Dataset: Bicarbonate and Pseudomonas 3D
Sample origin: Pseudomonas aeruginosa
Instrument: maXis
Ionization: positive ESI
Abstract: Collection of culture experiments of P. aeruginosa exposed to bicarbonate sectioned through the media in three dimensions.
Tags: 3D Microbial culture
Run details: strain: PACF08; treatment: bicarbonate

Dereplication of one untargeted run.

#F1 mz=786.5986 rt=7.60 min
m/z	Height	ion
141.1592	16
159.8443	13
184.0730	100	C5H15NO4P+
185.0741	20
186.0689	14
228.1487	18	C16H20O+•
261.1452	11
291.1977	11	C21H25N+•
345.1564	13
367.0219	16
370.1473	13
386.1921	14
408.9436	11
416.8133	11
423.3503	11	C29H45NO+•
444.2854	13	C23H43NO5P+
455.3135	12	C22H48O7P+
511.4037	12
603.5444	14
687.6335	15
783.5945	13
786.5989	14	C44H85NO8P+ (precursor)
-> phosphatidylcholine; PC 36:2; C44H84NO8P; [M+H]+.

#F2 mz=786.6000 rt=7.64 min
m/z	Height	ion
184.0746	100	C12H10NO+
195.1441	16
235.2502	12
293.2540	14
293.9590	12
302.2540	13
305.9247	18
331.2268	13	C21H31O3+
349.2052	22
373.2137	13
407.2417	12
425.8495	12
431.9255	12
456.8553	13
456.9573	12
507.3166	12
517.7160	13
530.9839	15
597.1134	15
681.4097	14
687.6400	12
783.3845	12
-> Fragments are those of a phosphatidylcholine. Mass fits PC 36:2, C44H84NO8P, as [M+H]+.

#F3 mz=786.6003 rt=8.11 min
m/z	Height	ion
81.0674	7
86.0953	7	C5H12N+
100.0740	7
103.0770	7
124.9991	13	C2H6O4P+
146.9807	6
184.0733	100	C5H15NO4P+
185.0747	10
227.2043	6
323.1870	7
330.1134	6
346.2177	8	C24H28NO+
388.0700	7
411.2306	8
427.2099	8
428.7709	8
485.2609	6
534.7969	6
603.5325	8	C39H71O4+ (C5H14NO4P lost)
683.0450	6
684.6044	6	C41H83NO4P+ (C3H2O4 lost)
786.6070	13	C44H85NO8P+ (precursor)
-> Ion formula C44H85NO8P+; adduct and structure open. Likely class: Glycerophospholipids.

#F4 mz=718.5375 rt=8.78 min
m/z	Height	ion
81.0711	12
83.0862	11	C6H11+
95.0967	13
111.1218	17
149.1310	12	C11H17+
184.0742	33
184.1115	12	C13H14N+
184.9512	11
243.8768	17
253.1328	13
332.2697	13
377.2690	12	C23H37O4+
393.2485	11
421.1008	11
422.9547	12
508.5713	11
542.5016	11
575.1749	12
577.5220	100	C37H69O4+ (C2H8NO4P lost)
577.6173	17
578.5235	66	C33H73NO4P+ (C6H4O4 lost)
579.5236	12
-> Ion formula C39H77NO8P+; adduct and structure open. Likely class: Glycerophospholipids.

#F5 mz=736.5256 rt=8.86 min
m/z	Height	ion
86.1009	18
98.0600	11	C5H8NO+
121.0673	10
164.0049	11
164.9231	10
184.0746	100	C12H10NO+
185.0774	10
210.0492	9
312.3625	12	C21H46N+
345.2568	11
359.0654	12
371.1813	12
376.3076	12
424.3292	11
457.3058	11	C25H46O5P+
505.8448	11
570.2037	11
599.4987	58
693.3544	10
734.5725	16
734.9051	11
736.5267	64	C42H75NO7P+ (precursor)
-> ether phosphatidylcholine; PC O-34:6; C42H74NO7P; [M+H]+. Sum composition; the individual chains are not resolved.

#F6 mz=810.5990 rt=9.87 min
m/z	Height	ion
124.9982	4
184.0746	100	C12H10NO+
185.0762	10
186.0739	3
808.5847	8
810.5986	15	C46H85NO8P+ (precursor)
-> Level 3: PC 38:4 | C46H84NO8P | [M+H]+. Only the total of carbons and double bonds is known.

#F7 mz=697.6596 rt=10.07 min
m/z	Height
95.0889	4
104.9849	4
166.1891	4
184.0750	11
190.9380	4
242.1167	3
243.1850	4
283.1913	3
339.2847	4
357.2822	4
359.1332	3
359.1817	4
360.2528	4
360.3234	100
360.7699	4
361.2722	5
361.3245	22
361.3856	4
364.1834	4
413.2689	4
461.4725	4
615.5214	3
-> Ion formula C44H86N2NaO2+; adduct and structure open. Another ion of the same compound would help confirm this.

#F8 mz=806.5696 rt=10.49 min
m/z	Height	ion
84.0929	6
139.0911	9
144.1149	5
146.9879	6
164.9995	5
184.0731	100	C5H15NO4P+
185.0803	9	C9H13O4+
255.2304	6	C16H31O2+
265.9909	6
269.0063	6
321.1639	6	C25H21+
400.2360	6
442.2789	5
467.2504	6
485.2913	6
526.2990	6
529.2719	6
565.4193	7	C30H62O7P+
639.4097	6
711.5660	6
745.4769	7
806.5584	16
-> Fragments are those of a phosphatidylcholine. Mass fits PC 38:6, C46H80NO8P, as [M+H]+.
